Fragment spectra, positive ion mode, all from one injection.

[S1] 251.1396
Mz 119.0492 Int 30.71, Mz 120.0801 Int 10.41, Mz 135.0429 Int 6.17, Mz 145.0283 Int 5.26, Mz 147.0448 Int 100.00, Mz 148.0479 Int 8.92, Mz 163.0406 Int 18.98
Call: The ion is C13H19N2O3+. Class: Cinnamic acids and derivatives. Estimated probability 0.98. It comes off at 0.8 min.
Annotated peaks: 119.0492 C8H7O+ | 120.0801 C8H10N+ | 147.0448 C9H7O2+
Chance of each structure for C13H18N2O3 [M+H]+: NCCCCN(O)C(=O)C=Cc1ccc(O)cc1 6% | 1-Coumaroyl-2-hydroxyputrescine, NCCC(O)CNC(=O)C=Cc1ccc(O)cc1 6% | none of these 88%

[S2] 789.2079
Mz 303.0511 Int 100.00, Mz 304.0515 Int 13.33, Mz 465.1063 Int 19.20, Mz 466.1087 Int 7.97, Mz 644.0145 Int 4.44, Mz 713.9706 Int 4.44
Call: The ion is C33H41O22+. Class: Flavonoids. Estimated probability 0.99. It comes off at 2.6 min.
Annotated peaks: 303.0511 C15H11O7+

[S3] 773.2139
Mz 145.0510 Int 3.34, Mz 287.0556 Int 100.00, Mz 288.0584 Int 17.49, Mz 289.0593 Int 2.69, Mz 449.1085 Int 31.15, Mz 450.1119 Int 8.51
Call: The ion is C33H41O21+. Class: Flavonoids. Estimated probability 1.00. It comes off at 2.9 min.
Annotated peaks: 287.0556 C15H11O6+ | 449.1085 C21H21O11+

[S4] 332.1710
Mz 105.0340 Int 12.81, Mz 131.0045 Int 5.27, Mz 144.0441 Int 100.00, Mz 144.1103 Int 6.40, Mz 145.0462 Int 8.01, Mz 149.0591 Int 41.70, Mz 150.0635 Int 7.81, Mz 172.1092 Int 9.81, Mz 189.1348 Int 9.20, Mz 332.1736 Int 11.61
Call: Ion C16H22N5O3+, likely [M+H]+ of C16H21N5O3; structure open. Estimated probability 0.93. It comes off at 3.0 min.
Annotated peaks: 105.0340 C7H5O+ | 144.0441 C9H6NO+ | 149.0591 C9H9O2+ | 172.1092 C7H14N3O2+ | 189.1348 C7H17N4O2+ | 332.1736 C16H22N5O3+ precursor
Chance of each structure for C16H21N5O3 [M+H]+: CN(CCCC(NC(=O)c1c[nH]c2ccccc12)C(=O)O)C(=N)N (in silico) 7% | CN=C(N)NCCCC(NC(=O)c1c[nH]c2ccccc12)C(=O)O (in silico) 3% | none of these 90%

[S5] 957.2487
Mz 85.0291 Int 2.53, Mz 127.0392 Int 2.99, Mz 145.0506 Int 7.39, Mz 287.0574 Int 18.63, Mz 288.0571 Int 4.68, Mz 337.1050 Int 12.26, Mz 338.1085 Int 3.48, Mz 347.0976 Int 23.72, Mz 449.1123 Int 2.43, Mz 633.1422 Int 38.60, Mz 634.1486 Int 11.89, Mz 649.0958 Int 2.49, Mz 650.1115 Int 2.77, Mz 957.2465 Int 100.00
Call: Ion C39H50NaO26+, likely [M+Na]+ of C39H50O26; structure open. Class: Flavonoids. Estimated probability 0.90. It comes off at 3.0 min.
Annotated peaks: 85.0291 C4H5O2+ | 127.0392 C6H7O3+ | 145.0506 C6H9O4+ | 337.1050 C18H18NaO5+ | 347.0976 C14H19O10+ | 449.1123 C12H26NaO16+ | 633.1422 C27H30NaO16+ | 649.0958 C17H29O26+ | 957.2465 C39H50NaO26+ precursor
Chance of each structure for C39H50O26 [M+Na]+: O=c1c(OC2OC(CO)C(O)C(O)C2OC2OC(CO)C(O)C(O)C2O)c(-c2ccc(O)cc2)oc2cc(OC3OC(COC4OC(CO)C(O)C(O)C4O)C(O)C(O)C3O)cc(O)c12 (in silico) 4% | O=c1c(OC2OC(CO)C(O)C(O)C2OC2OC(CO)C(O)C(O)C2O)c(-c2ccc(O)cc2)oc2cc(OC3OC(CO)C(O)C(O)C3OC3OC(CO)C(O)C(O)C3O)cc(O)c12 3% | O=c1c(OC2OC(COC3OC(CO)C(O)C(O)C3O)C(O)C(O)C2O)c(-c2ccc(O)cc2)oc2cc(OC3OC(CO)C(O)C(O)C3OC3OC(CO)C(O)C(O)C3O)cc(O)c12 (in silico) 3% | none of these 90%

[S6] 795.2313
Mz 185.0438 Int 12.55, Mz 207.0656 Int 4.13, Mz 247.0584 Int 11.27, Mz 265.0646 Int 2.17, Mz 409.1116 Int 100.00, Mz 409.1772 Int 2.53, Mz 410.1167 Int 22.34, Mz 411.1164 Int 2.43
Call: The ion is C34H44NaO20+. Estimated probability 0.97. It comes off at 3.1 min.
Annotated peaks: 207.0656 C11H11O4+ | 247.0584 C11H12NaO5+ | 409.1116 C17H22NaO10+

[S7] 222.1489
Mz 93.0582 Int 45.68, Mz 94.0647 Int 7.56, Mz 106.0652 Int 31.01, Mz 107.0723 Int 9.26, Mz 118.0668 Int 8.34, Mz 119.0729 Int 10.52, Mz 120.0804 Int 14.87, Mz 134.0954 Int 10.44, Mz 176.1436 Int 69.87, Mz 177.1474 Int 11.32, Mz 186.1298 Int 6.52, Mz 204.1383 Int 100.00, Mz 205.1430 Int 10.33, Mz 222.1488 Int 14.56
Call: The ion is C13H20NO2+. Estimated probability 1.00. It comes off at 3.3 min.
Annotated peaks: 93.0582 C6H7N+• | 94.0647 C6H8N+ | 106.0652 C7H8N+ | 119.0729 C8H9N+• | 120.0804 C8H10N+ | 176.1436 C12H18N+ (loss of CH2O2) | 204.1383 C13H18NO+ (loss of H2O) | 222.1488 C13H20NO2+ precursor

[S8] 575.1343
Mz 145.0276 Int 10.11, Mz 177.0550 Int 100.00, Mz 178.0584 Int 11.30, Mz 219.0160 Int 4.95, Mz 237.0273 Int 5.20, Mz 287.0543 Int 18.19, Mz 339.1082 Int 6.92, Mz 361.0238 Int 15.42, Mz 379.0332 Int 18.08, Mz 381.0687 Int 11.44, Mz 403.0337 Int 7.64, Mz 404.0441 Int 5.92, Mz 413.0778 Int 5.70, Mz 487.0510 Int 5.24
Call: Unassigned. It comes off at 3.3 min.

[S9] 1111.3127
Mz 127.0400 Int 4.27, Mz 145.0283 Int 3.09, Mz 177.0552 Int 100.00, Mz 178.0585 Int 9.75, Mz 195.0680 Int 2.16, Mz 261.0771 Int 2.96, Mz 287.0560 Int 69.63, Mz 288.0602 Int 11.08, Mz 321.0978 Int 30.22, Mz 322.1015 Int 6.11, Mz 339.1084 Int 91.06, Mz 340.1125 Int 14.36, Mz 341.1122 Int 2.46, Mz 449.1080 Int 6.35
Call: [M+H]+ of C49H58O29: COc1cc(C=CC(=O)OC2C(OC3C(Oc4c(-c5ccc(O)cc5)oc5cc(OC6OC(CO)C(OC7OC(CO)C(O)C(O)C7O)C(O)C6O)cc(O)c5c4=O)OC(CO)C(O)C3O)OC(CO)C(O)C2O)ccc1O, or an isomer much like it. Class: Flavonoids. Estimated probability 0.95. It comes off at 3.3 min.
Annotated peaks: 127.0400 C6H7O3+ | 177.0552 C10H9O3+ | 287.0560 C15H11O6+ | 321.0978 C16H17O7+ | 339.1084 C16H19O8+ | 449.1080 C21H21O11+

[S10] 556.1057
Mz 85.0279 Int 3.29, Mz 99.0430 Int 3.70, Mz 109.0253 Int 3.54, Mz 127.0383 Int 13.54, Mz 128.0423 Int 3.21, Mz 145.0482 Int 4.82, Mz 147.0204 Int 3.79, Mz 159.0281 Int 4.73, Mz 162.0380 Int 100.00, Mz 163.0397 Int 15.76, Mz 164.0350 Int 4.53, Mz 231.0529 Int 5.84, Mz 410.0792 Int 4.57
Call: Formula only (level 4): ion C20H17F3N7O9+; adduct uncertain. It comes off at 3.5 min.
Annotated peaks: 127.0383 C6H7O3+ | 231.0529 C7H8FN4O4+ | 410.0792 C17H14F2N3O7+

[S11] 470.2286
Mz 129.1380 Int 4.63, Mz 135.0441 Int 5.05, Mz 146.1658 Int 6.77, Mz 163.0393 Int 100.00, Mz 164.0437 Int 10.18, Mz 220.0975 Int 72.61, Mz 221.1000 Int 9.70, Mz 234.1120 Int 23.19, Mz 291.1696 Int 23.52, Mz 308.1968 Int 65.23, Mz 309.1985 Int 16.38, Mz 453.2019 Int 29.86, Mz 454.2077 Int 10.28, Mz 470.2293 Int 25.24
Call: The ion is C25H32N3O6+. Estimated probability 1.00. It comes off at 3.6 min.
Annotated peaks: 129.1380 C7H17N2+ | 135.0441 C8H7O2+ | 146.1658 C7H20N3+ | 163.0393 C9H7O3+ | 220.0975 C12H14NO3+ | 234.1120 C13H16NO3+ | 308.1968 C16H26N3O3+ | 453.2019 C25H29N2O6+ (loss of NH3) | 470.2293 C25H32N3O6+ precursor

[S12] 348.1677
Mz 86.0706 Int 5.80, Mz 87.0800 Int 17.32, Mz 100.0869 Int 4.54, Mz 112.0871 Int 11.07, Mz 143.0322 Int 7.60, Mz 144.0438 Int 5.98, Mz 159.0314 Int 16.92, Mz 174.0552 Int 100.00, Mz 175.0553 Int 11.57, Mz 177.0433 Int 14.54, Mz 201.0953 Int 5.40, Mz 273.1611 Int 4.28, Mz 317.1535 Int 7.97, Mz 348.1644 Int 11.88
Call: Ion C16H22N5O4+, likely [M+H]+ of C16H21N5O4; structure open. Estimated probability 0.99. It comes off at 3.7 min.
Annotated peaks: 86.0706 C3H8N3+ | 87.0800 C5H11O+ | 100.0869 C4H10N3+ | 112.0871 C5H10N3+ | 144.0438 C9H6NO+ | 174.0552 C10H8NO2+ | 177.0433 C9H7NO3+• | 348.1644 C16H22N5O4+ precursor

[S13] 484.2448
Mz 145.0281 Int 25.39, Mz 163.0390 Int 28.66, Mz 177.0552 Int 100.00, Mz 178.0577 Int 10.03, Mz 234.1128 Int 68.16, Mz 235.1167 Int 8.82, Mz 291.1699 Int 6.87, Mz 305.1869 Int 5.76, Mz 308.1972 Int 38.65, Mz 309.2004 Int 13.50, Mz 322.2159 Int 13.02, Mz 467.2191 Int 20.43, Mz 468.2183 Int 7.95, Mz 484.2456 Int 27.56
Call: The ion is C26H34N3O6+. Estimated probability 1.00. It comes off at 3.8 min.
Annotated peaks: 145.0281 C9H5O2+ | 163.0390 C9H7O3+ | 177.0552 C10H9O3+ | 234.1128 C13H16NO3+ | 291.1699 C16H23N2O3+ | 305.1869 C17H25N2O3+ | 308.1972 C16H26N3O3+ | 322.2159 C22H28NO+ | 467.2191 C26H31N2O6+ (loss of NH3) | 484.2456 C26H34N3O6+ precursor

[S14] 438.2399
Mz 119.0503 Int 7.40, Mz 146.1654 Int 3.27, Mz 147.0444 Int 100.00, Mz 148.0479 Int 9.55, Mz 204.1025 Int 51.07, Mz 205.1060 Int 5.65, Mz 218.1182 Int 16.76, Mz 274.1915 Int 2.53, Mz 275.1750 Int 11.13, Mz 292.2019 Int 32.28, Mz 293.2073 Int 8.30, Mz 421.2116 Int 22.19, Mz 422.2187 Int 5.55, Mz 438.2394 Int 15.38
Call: The ion is C25H32N3O4+. Estimated probability 1.00. It comes off at 3.9 min.
Annotated peaks: 119.0503 C8H7O+ | 147.0444 C9H7O2+ | 204.1025 C12H14NO2+ | 218.1182 C13H16NO2+ | 275.1750 C16H23N2O2+ | 292.2019 C16H26N3O2+ | 421.2116 C25H29N2O4+ (loss of NH3) | 438.2394 C25H32N3O4+ precursor

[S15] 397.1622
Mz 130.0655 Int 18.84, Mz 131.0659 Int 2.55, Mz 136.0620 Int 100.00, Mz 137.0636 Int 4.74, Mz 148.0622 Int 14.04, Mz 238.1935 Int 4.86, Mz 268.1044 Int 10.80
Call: Ion C19H21N6O4+, likely [M+H]+ of C19H20N6O4; structure open. Class: Purine nucleosides. Estimated probability 0.99. It comes off at 3.9 min.
Annotated peaks: 130.0655 C9H8N+ | 136.0620 C5H6N5+ | 148.0622 C6H6N5+ | 268.1044 C10H14N5O4+
Chance of each structure for C19H20N6O4 [M+H]+: OCC1OC(n2cnc3c(NCc4c[nH]c5ccccc45)ncnc32)C(O)C1O (in silico) 22% | none of these 78%

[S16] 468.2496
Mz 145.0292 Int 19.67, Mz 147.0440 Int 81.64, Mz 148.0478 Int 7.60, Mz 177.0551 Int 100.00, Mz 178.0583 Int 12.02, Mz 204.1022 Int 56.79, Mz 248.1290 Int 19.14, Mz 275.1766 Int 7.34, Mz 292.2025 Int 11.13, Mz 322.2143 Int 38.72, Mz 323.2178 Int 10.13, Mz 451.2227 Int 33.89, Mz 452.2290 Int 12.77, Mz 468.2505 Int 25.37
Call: The ion is C26H34N3O5+. Estimated probability 1.00. It comes off at 4.0 min.
Annotated peaks: 145.0292 C9H5O2+ | 147.0440 C9H7O2+ | 177.0551 C10H9O3+ | 204.1022 C12H14NO2+ | 248.1290 C14H18NO3+ | 275.1766 C16H23N2O2+ | 292.2025 C16H26N3O2+ | 451.2227 C26H31N2O5+ (loss of NH3) | 468.2505 C26H34N3O5+ precursor

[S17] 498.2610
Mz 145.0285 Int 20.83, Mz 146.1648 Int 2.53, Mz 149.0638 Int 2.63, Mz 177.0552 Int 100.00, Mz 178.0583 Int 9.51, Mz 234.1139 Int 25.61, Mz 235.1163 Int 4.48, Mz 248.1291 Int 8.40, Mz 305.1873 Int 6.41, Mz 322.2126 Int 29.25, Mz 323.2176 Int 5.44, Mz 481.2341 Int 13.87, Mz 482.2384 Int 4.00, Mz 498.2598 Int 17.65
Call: The ion is C27H36N3O6+. Class: Phenols. Estimated probability 1.00. It comes off at 4.0 min.
Annotated peaks: 145.0285 C9H5O2+ | 177.0552 C10H9O3+ | 248.1291 C14H18NO3+ | 305.1873 C17H25N2O3+ | 322.2126 C17H28N3O3+ | 481.2341 C27H33N2O6+ (loss of NH3) | 498.2598 C27H36N3O6+ precursor

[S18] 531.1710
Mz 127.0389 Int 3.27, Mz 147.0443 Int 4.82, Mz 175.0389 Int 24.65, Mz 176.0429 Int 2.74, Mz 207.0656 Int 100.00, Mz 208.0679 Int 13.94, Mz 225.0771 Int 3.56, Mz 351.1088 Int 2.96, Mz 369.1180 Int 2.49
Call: The ion is C23H31O14+. Class: Cinnamic acids and derivatives. Estimated probability 1.00. It comes off at 4.2 min.
Annotated peaks: 147.0443 C9H7O2+ | 175.0389 C10H7O3+ | 207.0656 C11H11O4+

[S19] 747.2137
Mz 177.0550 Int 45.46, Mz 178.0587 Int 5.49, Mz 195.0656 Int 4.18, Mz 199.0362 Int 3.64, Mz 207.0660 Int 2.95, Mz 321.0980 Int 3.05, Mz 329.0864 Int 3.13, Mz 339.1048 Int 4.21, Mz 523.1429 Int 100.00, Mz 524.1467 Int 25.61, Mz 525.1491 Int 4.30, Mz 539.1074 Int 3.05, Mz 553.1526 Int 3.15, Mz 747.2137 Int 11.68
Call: Ion C33H40NaO18+, likely [M+Na]+ of C33H40O18; structure open. Class: Cinnamic acids and derivatives. Estimated probability 0.99. It comes off at 4.3 min.
Annotated peaks: 177.0550 C10H9O3+ | 195.0656 C10H11O4+ | 339.1048 C14H20NaO8+ | 523.1429 C22H28NaO13+ | 747.2137 C33H40NaO18+ precursor
Chance of each structure for C33H40O18 [M+Na]+: 2-Feruloyl-1-sinapoylgentiobiose, COc1cc(C=CC(=O)OC2C(OC(=O)C=Cc3cc(OC)c(O)c(OC)c3)OC(COC3OC(CO)C(O)C(O)C3O)C(O)C2O)ccc1O 14% | none of these 86%

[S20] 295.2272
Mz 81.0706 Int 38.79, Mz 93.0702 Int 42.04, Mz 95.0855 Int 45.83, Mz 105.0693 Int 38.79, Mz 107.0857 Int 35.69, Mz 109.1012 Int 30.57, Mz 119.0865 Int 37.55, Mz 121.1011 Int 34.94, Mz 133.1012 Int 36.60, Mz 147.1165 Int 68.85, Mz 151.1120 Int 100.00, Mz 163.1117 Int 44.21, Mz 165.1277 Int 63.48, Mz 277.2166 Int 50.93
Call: Ion C18H31O3+, likely [M+H]+ of C18H30O3; structure open. Estimated probability 0.91. It comes off at 5.2 min.
Annotated peaks: 81.0706 C6H9+ | 93.0702 C7H9+ | 95.0855 C7H11+ | 105.0693 C8H9+ | 107.0857 C8H11+ | 109.1012 C8H13+ | 119.0865 C9H11+ | 121.1011 C9H13+ | 133.1012 C10H13+ | 147.1165 C11H15+ | 151.1120 C10H15O+ | 163.1117 C11H15O+ | 165.1277 C11H17O+ | 277.2166 C18H29O2+ (loss of H2O)

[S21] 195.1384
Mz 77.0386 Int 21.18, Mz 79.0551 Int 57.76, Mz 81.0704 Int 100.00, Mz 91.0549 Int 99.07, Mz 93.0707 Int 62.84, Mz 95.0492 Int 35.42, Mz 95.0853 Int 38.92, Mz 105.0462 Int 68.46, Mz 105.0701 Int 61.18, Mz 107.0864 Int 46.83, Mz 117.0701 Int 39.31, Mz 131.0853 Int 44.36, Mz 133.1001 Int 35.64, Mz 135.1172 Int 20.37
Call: The ion is C12H19O2+. Estimated probability 1.00. It comes off at 5.2 min.
Annotated peaks: 77.0386 C6H5+ | 79.0551 C6H7+ | 81.0704 C6H9+ | 91.0549 C7H7+ | 93.0707 C7H9+ | 95.0492 C6H7O+ | 95.0853 C7H11+ | 105.0701 C8H9+ (loss of C4H10O2) | 107.0864 C8H11+ (loss of C4H8O2) | 117.0701 C9H9+ (loss of C3H10O2) | 131.0853 C10H11+ (loss of C2H8O2) | 135.1172 C10H15+ (loss of C2H4O2)

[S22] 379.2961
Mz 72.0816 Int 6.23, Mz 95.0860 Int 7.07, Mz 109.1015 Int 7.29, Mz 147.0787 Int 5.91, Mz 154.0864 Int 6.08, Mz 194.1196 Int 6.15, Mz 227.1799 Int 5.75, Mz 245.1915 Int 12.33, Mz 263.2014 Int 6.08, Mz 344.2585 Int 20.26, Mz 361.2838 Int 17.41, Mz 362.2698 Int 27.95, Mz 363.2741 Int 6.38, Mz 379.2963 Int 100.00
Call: The ion is C22H39N2O3+. Estimated probability 0.94. It comes off at 5.3 min.
Annotated peaks: 72.0816 C4H10N+ | 95.0860 C7H11+ | 109.1015 C8H13+ | 154.0864 C8H12NO2+ | 263.2014 C17H27O2+ | 344.2585 C22H34NO2+ (loss of H2O + NH3) | 362.2698 C22H36NO3+ (loss of NH3) | 379.2963 C22H39N2O3+ precursor

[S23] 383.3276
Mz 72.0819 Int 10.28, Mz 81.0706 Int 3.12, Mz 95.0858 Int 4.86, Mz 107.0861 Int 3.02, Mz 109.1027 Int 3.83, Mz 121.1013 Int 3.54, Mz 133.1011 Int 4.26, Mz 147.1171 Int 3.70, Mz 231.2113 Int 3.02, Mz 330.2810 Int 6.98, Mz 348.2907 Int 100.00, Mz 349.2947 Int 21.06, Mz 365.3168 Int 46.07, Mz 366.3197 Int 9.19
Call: Ion C22H43N2O3+, likely [M+H]+ of C22H42N2O3; structure open. Estimated probability 0.85. It comes off at 5.4 min.
Annotated peaks: 72.0819 C4H10N+ | 95.0858 C7H11+ | 133.1011 C10H13+ | 330.2810 C22H36NO+ (loss of 2 H2O + NH3) | 348.2907 C22H38NO2+ (loss of H2O + NH3) | 365.3168 C22H41N2O2+ (loss of H2O)

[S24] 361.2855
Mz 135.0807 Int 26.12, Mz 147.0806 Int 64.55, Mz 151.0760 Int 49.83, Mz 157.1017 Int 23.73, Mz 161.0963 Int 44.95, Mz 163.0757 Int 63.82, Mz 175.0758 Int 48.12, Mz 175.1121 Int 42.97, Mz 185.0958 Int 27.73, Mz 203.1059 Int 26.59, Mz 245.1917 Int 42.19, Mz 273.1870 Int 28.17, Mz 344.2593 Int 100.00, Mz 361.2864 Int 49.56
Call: The ion is C22H37N2O2+. Estimated probability 0.96. It comes off at 5.4 min.
Annotated peaks: 135.0807 C9H11O+ | 147.0806 C10H11O+ | 151.0760 C9H11O2+ | 157.1017 C12H13+ | 161.0963 C11H13O+ | 163.0757 C10H11O2+ | 175.0758 C11H11O2+ | 175.1121 C12H15O+ | 185.0958 C13H13O+ | 344.2593 C22H34NO2+ (loss of NH3) | 361.2864 C22H37N2O2+ precursor

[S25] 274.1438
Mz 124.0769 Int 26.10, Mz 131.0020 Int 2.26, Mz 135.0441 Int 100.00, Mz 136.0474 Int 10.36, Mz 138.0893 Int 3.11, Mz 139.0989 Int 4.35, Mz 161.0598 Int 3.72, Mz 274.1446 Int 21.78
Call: The ion is C16H20NO3+. Class: Benzodioxoles. Estimated probability 1.00. It comes off at 5.5 min.
Annotated peaks: 135.0441 C8H7O2+ | 274.1446 C16H20NO3+ precursor

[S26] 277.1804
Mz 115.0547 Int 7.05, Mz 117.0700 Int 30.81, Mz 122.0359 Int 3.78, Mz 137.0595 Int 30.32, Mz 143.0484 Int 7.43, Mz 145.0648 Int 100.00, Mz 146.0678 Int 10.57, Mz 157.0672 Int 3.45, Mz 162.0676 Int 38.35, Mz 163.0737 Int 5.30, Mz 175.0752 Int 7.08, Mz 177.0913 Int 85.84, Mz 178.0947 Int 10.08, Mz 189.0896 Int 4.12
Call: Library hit: 6-Gingerol; C17H26O4; [M+H-H2O]+; CCCCCC(O)CC(=O)CCc1ccc(O)c(OC)c1. Regioisomers cannot be ruled out by MS2. (Benzenoids / Phenols). It comes off at 5.7 min.
Annotated peaks: 115.0547 C9H7+ | 117.0700 C9H9+ | 137.0595 C8H9O2+ | 143.0484 C10H7O+ | 145.0648 C10H9O+ | 162.0676 C10H10O2+• | 175.0752 C11H11O2+ | 177.0913 C11H13O2+

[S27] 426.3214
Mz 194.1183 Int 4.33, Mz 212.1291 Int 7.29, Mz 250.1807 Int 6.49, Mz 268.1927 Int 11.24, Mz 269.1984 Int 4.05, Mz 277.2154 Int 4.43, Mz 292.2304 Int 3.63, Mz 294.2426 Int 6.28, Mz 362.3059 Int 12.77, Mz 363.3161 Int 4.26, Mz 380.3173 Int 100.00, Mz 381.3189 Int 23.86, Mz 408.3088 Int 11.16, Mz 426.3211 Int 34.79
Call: Ion C24H44NO5+, likely [M+H]+ of C24H43NO5; structure open. Estimated probability 0.91. It comes off at 5.8 min.
Annotated peaks: 194.1183 C11H16NO2+ | 212.1291 C11H18NO3+ | 250.1807 C15H24NO2+ | 294.2426 C18H32NO2+ | 362.3059 C23H40NO2+ (loss of CH2O2 + H2O) | 380.3173 C23H42NO3+ (loss of CH2O2) | 426.3211 C24H44NO5+ precursor

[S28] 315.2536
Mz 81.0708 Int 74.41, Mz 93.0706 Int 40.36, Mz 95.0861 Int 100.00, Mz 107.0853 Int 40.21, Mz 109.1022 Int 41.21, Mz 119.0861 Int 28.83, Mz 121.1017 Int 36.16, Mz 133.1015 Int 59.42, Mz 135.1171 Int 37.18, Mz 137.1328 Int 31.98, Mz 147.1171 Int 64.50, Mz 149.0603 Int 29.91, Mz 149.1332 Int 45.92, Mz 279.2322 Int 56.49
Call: Ion C18H35O4+, likely [M+H]+ of C18H34O4; structure open. Estimated probability 0.92. It comes off at 6.3 min.
Annotated peaks: 81.0708 C6H9+ | 93.0706 C7H9+ | 95.0861 C7H11+ | 107.0853 C8H11+ | 109.1022 C8H13+ | 119.0861 C9H11+ | 121.1017 C9H13+ | 133.1015 C10H13+ | 135.1171 C10H15+ | 137.1328 C10H17+ | 147.1171 C11H15+ | 149.1332 C11H17+ | 279.2322 C18H31O2+ (loss of 2 H2O)

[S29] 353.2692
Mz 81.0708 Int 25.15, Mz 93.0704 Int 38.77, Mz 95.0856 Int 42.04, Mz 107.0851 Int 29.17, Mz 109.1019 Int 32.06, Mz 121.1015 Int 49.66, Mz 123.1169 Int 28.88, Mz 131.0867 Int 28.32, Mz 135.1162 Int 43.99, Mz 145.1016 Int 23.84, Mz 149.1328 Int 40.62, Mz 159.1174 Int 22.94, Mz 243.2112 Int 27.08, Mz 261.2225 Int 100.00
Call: The ion is C21H37O4+. Estimated probability 1.00. It comes off at 6.4 min.
Annotated peaks: 81.0708 C6H9+ | 93.0704 C7H9+ | 95.0856 C7H11+ | 107.0851 C8H11+ | 109.1019 C8H13+ | 121.1015 C9H13+ | 123.1169 C9H15+ | 131.0867 C10H11+ | 135.1162 C10H15+ | 145.1016 C11H13+ | 149.1328 C11H17+ | 159.1174 C12H15+ | 243.2112 C18H27+ | 261.2225 C18H29O+ (loss of C3H8O3)

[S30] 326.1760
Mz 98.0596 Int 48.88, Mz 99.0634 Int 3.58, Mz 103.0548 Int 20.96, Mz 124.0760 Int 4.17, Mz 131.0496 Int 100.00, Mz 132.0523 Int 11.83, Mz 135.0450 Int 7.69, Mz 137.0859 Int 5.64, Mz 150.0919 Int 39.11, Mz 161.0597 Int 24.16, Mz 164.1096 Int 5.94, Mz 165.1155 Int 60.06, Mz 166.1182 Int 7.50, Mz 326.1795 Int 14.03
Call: The ion is C20H24NO3+. Class: Benzodioxoles. Estimated probability 1.00. It comes off at 6.6 min.
Annotated peaks: 98.0596 C5H8NO+ | 103.0548 C8H7+ | 124.0760 C7H10NO+ | 131.0496 C9H7O+ | 135.0450 C8H7O2+ | 150.0919 C9H12NO+ | 161.0597 C10H9O2+ | 165.1155 C10H15NO+• | 326.1795 C20H24NO3+ precursor

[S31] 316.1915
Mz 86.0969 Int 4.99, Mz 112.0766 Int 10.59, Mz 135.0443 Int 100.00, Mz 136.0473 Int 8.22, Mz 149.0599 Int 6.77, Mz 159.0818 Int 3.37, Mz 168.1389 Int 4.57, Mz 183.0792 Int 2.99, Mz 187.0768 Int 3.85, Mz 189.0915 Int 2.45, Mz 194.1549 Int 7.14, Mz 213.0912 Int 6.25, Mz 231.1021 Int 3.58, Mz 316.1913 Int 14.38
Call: Tentative: piperettine (C19H25NO3, [M+H]+), O=C(CCCCC=Cc1ccc2c(c1)OCO2)N1CCCCC1, or a close isomer. Belongs to Benzodioxoles. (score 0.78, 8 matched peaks). It comes off at 6.7 min.
Annotated peaks: 112.0766 C6H10NO+ | 135.0443 C8H7O2+ | 189.0915 C12H13O2+ | 194.1549 C12H20NO+ | 231.1021 C14H15O3+ (loss of C5H11N) | 316.1913 C19H26NO3+ precursor

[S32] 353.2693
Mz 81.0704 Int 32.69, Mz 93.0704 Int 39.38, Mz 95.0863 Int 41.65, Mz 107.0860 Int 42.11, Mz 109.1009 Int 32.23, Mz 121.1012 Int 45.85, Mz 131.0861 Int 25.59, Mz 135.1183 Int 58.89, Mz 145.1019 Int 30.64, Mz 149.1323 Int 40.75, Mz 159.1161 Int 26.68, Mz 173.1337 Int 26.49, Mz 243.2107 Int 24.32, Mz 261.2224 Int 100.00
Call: Ion C21H37O4+, likely [M+H]+ of C21H36O4; structure open. Estimated probability 0.98. It comes off at 6.9 min.
Annotated peaks: 81.0704 C6H9+ | 93.0704 C7H9+ | 95.0863 C7H11+ | 107.0860 C8H11+ | 109.1009 C8H13+ | 121.1012 C9H13+ | 131.0861 C10H11+ | 145.1019 C11H13+ | 149.1323 C11H17+ | 159.1161 C12H15+ | 173.1337 C13H17+ | 243.2107 C18H27+ | 261.2224 C18H29O+ (loss of C3H8O3)

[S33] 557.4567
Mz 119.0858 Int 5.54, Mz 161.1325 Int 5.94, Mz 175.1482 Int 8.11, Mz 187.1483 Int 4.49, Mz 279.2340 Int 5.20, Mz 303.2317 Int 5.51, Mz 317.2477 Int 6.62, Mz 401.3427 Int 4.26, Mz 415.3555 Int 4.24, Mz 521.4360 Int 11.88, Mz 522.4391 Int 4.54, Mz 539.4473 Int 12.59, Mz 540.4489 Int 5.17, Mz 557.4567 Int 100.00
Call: Best ion formula, uncertain: C36H61O4+. Estimated probability 0.81. It comes off at 7.1 min.
Annotated peaks: 119.0858 C9H11+ | 161.1325 C12H17+ | 175.1482 C13H19+ | 187.1483 C14H19+ | 303.2317 C20H31O2+ | 317.2477 C21H33O2+ | 401.3427 C27H45O2+ | 521.4360 C36H57O2+ (loss of 2 H2O) | 539.4473 C36H59O3+ (loss of H2O) | 557.4567 C36H61O4+ precursor

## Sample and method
Source given for the study: food metagenome
MS platform: maXis
Method: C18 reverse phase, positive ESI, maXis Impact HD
Extract: ethanol-water
Material: food
Title: GFOP - Food - Plate1-26;28
Keywords: Food, Global FoodOmics, GFOP, Beverage
